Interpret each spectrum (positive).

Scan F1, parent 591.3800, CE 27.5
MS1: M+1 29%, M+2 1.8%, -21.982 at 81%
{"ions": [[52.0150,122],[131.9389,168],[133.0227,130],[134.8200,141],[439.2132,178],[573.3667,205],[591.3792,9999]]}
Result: Unassigned. It comes off at 596 s.

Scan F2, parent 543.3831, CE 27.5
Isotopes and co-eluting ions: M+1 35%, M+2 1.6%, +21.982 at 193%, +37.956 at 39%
{"ions": [[97.1013,351],[102.1274,378],[114.0369,292],[132.0475,984,"C5H10NOS+"],[149.0743,1106,"C5H13N2OS+"],[261.1259,1055,"C11H21N2O3S+"],[265.2522,4729,"C18H33O+"],[336.2889,9999,"C21H38NO2+"],[413.3189,2590,"C23H45N2O2S+"],[525.3729,3335,"C29H53N2O4S+ (H2O lost)"]]}
Result: Likely formula C29H54N2O5S ([M+H]+, ion C29H55N2O5S+). Class: Fatty Acyls. Confidence 0.90. It comes off at 603 s.
Structure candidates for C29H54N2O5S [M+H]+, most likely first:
17% CCCCCCCCC=CCCCCCCCC(=O)SCCNC(=O)CCNC(=O)C(O)C(C)(C)CO (in silico)
83% something else

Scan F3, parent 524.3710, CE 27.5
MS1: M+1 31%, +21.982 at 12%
{"ions": [[86.0963,382],[104.1068,6703,"C5H14NO+"],[184.0730,9999],[311.2910,469],[312.2975,991],[313.2993,763],[341.3057,255],[405.1686,237],[506.3587,1024,"C26H53NO6P+ (H2O lost)"],[524.3693,1391,"C26H55NO7P+ (precursor)"]]}
Result: [M+H]+ of LPC 18:0, C26H54NO7P (rule-based lipid annotation). It comes off at 617 s.

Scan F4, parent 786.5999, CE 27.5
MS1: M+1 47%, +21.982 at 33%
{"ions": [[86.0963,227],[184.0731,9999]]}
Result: PC 36:2, C44H84NO8P, [M+H]+; phosphatidylcholine by its class-specific fragments. It comes off at 619 s.

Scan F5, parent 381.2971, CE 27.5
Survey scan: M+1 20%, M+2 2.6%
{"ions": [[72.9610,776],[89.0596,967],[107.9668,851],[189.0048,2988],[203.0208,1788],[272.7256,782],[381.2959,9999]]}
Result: Not annotated. It comes off at 620 s.

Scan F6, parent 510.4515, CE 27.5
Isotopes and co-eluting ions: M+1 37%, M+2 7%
{"ions": [[57.0702,210],[60.0811,1532,"C3H10N+"],[71.0856,271],[85.0283,9999,"C4H5O2+"],[85.1010,229],[144.1018,333],[349.3461,206],[510.4509,7626,"C31H60NO4+ (precursor)"]]}
Result: Lipid: CAR 24:1 (C31H59NO4, [M+H]+). It comes off at 620 s.

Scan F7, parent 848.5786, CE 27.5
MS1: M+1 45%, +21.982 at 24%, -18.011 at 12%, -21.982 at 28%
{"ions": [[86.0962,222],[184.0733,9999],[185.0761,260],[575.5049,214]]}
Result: Likely formula C48H82NO9P ([M+H]+, ion C48H83NO9P+). Class: Glycerophospholipids. Confidence 0.91. It comes off at 621 s.

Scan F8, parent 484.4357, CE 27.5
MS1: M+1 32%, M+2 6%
{"ions": [[60.0811,1359,"C3H10N+"],[85.0283,9999,"C4H5O2+"],[144.1017,296],[425.3615,803,"C26H49O4+ (C3H9N lost)"],[484.4353,6679,"C29H58NO4+ (precursor)"]]}
Result: Lipid: CAR 22:0 (C29H57NO4, [M+H]+). It comes off at 624 s.

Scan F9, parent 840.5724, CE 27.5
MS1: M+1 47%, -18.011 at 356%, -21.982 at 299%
{"ions": [[86.0964,1067,"C5H12N+"],[146.9816,381],[184.0733,9999],[185.0755,309],[186.0190,286],[186.0781,310],[448.7194,325],[657.5071,4191],[716.9269,330],[781.4970,606,"C41H75NaO10P+ (C3H9N lost)"]]}
Result: Ion formula C44H84NNaO10P+; adduct and structure open. Class: Glycerophospholipids. This ion alone may not settle the call. Confidence 0.95. It comes off at 628 s.

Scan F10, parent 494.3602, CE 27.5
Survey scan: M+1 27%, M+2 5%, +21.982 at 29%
{"ions": [[142.0266,331],[155.0101,944,"C3H8O5P+"],[198.0524,218],[322.3462,9999,"C22H44N+"],[340.3569,4543,"C22H46NO+"],[420.3233,973,"C22H47NO4P+ (C3H6O2 lost)"],[476.3498,1831,"C25H51NO5P+ (H2O lost)"],[494.3594,1525,"C25H53NO6P+ (precursor)"]]}
Result: Lipid LPE O-20:1 (C25H52NO6P, [M+H]+); chains and positions are not fixed. Confidence 0.91. It comes off at 632 s.

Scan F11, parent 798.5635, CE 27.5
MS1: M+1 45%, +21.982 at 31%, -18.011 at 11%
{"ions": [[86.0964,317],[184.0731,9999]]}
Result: Lipid PC 36:4;O (C44H80NO9P, [M+H]+); chains and positions are not fixed. Confidence 0.94. It comes off at 637 s.

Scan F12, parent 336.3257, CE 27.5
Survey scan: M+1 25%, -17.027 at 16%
{"ions": [[69.0699,2893,"C5H9+"],[81.0699,4751,"C6H9+"],[83.0854,5200,"C6H11+"],[95.0854,6869,"C7H11+"],[97.1011,5165,"C7H13+"],[109.1010,4838,"C8H13+"],[123.1168,3454,"C9H15+"],[301.2877,3899,"C22H37+ (H2O + NH3 lost)"],[319.2986,9999,"C22H39O+ (NH3 lost)"],[336.3243,3352,"C22H42NO+ (precursor)"]]}
Result: Likely formula C22H41NO ([M+H]+, ion C22H42NO+). Confidence 0.93. It comes off at 637 s.

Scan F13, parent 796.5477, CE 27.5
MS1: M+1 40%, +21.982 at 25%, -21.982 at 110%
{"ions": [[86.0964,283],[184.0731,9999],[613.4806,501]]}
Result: Likely formula C44H78NO9P ([M+H]+, ion C44H79NO9P+). Class: Glycerophospholipids. Confidence 0.96. It comes off at 639 s.

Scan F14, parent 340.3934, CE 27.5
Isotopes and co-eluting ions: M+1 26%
{"ions": [[57.0702,143,"C4H9+"],[71.0855,116,"C5H11+"],[85.1010,98,"C6H13+"],[340.3930,9999,"C23H50N+ (precursor)"]]}
Result: Ion formula C23H50N+; adduct and structure open. Class: Organonitrogen compounds. Confidence 0.95. It comes off at 645 s.

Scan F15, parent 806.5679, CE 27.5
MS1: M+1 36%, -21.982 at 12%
{"ions": [[86.0963,478,"C5H12N+"],[184.0731,9999]]}
Result: Lipid: PC 38:6 (C46H80NO8P, [M+H]+). It comes off at 645 s.

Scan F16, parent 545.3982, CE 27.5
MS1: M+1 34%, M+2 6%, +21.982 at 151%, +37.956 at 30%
{"ions": [[72.0443,812,"C3H6NO+"],[131.0631,988,"C5H11N2S+"],[132.0479,1420,"C5H10NOS+"],[149.0741,9901,"C5H13N2OS+"],[261.1260,1647],[267.2672,1883,"C18H35O+"],[296.2932,868],[338.3045,9999,"C21H40NO2+"],[415.3338,4621,"C23H47N2O2S+"],[527.3873,5488,"C29H55N2O4S+ (H2O lost)"]]}
Result: Likely formula C29H56N2O5S ([M+H]+, ion C29H57N2O5S+). Class: Fatty Acyls. Confidence 0.94. It comes off at 657 s.
Structure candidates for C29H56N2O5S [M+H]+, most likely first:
21% CCCCCCCCCCCCCCCCCC(=O)SCCNC(=O)CCNC(=O)C(O)C(C)(C)CO (in silico)
79% something else

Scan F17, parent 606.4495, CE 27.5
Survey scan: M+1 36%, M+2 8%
{"ions": [[86.0963,339],[87.0441,278],[104.1068,6850,"C5H14NO+"],[184.0731,9999],[559.4757,218],[588.4335,720],[606.4441,1045,"C32H65NO7P+ (precursor)"]]}
Result: Level 3: LPC 24:1 | C32H64NO7P | [M+H]+. It comes off at 667 s.

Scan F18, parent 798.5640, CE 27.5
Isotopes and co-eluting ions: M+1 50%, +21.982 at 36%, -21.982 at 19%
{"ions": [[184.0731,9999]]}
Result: Lipid PC 36:4;O (C44H80NO9P, [M+H]+); chains and positions are not fixed. Confidence 0.98. It comes off at 671 s.

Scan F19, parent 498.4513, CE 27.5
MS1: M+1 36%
{"ions": [[60.0810,1274,"C3H10N+"],[85.0284,9999,"C4H5O2+"],[87.0441,292],[89.0601,300],[439.3772,828,"C27H51O4+ (C3H9N lost)"],[498.4509,6708,"C30H60NO4+ (precursor)"]]}
Result: Fragments are those of a acylcarnitine. Mass fits CAR 23:0, C30H59NO4, as [M+H]+. It comes off at 682 s.

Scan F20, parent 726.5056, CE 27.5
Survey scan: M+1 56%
{"ions": [[86.0963,304],[184.0731,9999],[339.3240,473,"C22H43O2+"]]}
Result: phosphatidylcholine; PC 32:4; C40H72NO8P; [M+H]+. It comes off at 686 s.

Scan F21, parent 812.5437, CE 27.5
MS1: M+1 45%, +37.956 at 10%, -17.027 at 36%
{"ions": [[69.0698,579,"C5H9+"],[81.0695,659,"C6H9+"],[95.0852,700,"C7H11+"],[109.1012,495,"C8H13+"],[147.1164,515,"C11H15+"],[184.0730,3942],[203.1789,693,"C15H23+"],[337.2725,9999,"C21H37O3+"],[361.2718,3676],[398.1580,460]]}
Result: Likely formula C44H78NO10P ([M+H]+, ion C44H79NO10P+). Class: Glycerophospholipids. Confidence 0.93. It comes off at 711 s.

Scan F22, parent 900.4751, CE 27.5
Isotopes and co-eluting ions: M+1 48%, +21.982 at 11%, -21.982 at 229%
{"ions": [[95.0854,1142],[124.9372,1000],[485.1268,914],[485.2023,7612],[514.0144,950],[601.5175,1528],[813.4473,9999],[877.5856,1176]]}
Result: Not annotated. It comes off at 714 s.

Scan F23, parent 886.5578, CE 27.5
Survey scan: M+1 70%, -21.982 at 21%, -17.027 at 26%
{"ions": [[67.0544,1063,"C5H7+"],[93.0700,818,"C7H9+"],[107.1045,780],[119.0856,795,"C9H11+"],[133.9570,756],[385.2737,7743,"C25H37O3+"],[387.2886,9999,"C25H39O3+"],[576.9697,909],[740.1277,876],[808.2018,825]]}
Result: Tentative composition C50H81NO10P+. It comes off at 716 s.

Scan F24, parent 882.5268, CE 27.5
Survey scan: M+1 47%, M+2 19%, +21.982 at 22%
{"ions": [[67.0544,5673,"C5H7+"],[79.0543,2492,"C6H7+"],[91.0540,3335,"C7H7+"],[93.0698,6152,"C7H9+"],[95.0856,3261,"C7H11+"],[105.0698,3039,"C8H9+"],[121.1016,2448,"C9H13+"],[131.0855,7231,"C10H11+"],[145.1014,2624,"C11H13+"],[697.5151,9999]]}
Result: Fragments are those of a phosphatidylserine. Mass fits PS 44:11, C50H76NO10P, as [M+H]+. It comes off at 726 s.

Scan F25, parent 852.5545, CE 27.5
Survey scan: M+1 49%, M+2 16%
{"ions": [[86.0963,429,"C5H12N+"],[184.0731,9999],[185.0768,495]]}
Result: phosphatidylcholine; PC 42:11; C50H78NO8P; [M+H]+. It comes off at 727 s.

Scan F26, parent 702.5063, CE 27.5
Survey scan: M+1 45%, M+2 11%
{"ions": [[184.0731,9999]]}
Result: Level 3: PC 30:2 | C38H72NO8P | [M+H]+. It comes off at 730 s.

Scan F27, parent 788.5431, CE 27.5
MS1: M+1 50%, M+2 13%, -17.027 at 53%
{"ions": [[69.0698,324],[81.0697,554,"C6H9+"],[83.0855,299],[95.0852,478,"C7H11+"],[109.1010,421,"C8H13+"],[184.0728,1671],[337.2730,9999,"C21H37O3+"]]}
Result: Ion formula C42H79NO10P+; adduct and structure open. Class: Glycerophospholipids. Confidence 0.96. It comes off at 742 s.

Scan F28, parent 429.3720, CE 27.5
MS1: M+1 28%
{"ions": [[51.0003,281],[95.0852,514,"C7H11+"],[100.9442,377],[393.3511,575,"C29H45+ (2 H2O lost)"],[429.3722,9999,"C29H49O2+ (precursor)"]]}
Result: Ion formula C29H49O2+; adduct and structure open. Confidence 0.91. It comes off at 745 s.

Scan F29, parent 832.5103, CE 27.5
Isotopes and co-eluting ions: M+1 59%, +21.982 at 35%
{"ions": [[67.0544,5908,"C5H7+"],[81.0698,8612,"C6H9+"],[91.0540,8466,"C7H7+"],[93.0697,6952,"C7H9+"],[95.0854,8505,"C7H11+"],[119.0853,9999,"C9H11+"],[133.1009,7270,"C10H13+"],[203.1791,7221,"C15H23+"],[361.2734,9501,"C23H37O3+"],[647.5033,9340]]}
Result: phosphatidylserine; PS 40:8; C46H74NO10P; [M+H]+. It comes off at 748 s.

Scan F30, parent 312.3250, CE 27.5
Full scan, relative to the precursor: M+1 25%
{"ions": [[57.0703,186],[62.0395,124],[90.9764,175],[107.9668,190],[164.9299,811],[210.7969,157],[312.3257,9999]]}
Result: Unassigned. It comes off at 749 s.

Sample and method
MS platform: Thermo Q Exactive Orbitrap
Method: positive mode
Run type: pooled QC
This injection: sample source: Heart; genotype: WT; treatment: High Fat Diet; material: Heart
Project: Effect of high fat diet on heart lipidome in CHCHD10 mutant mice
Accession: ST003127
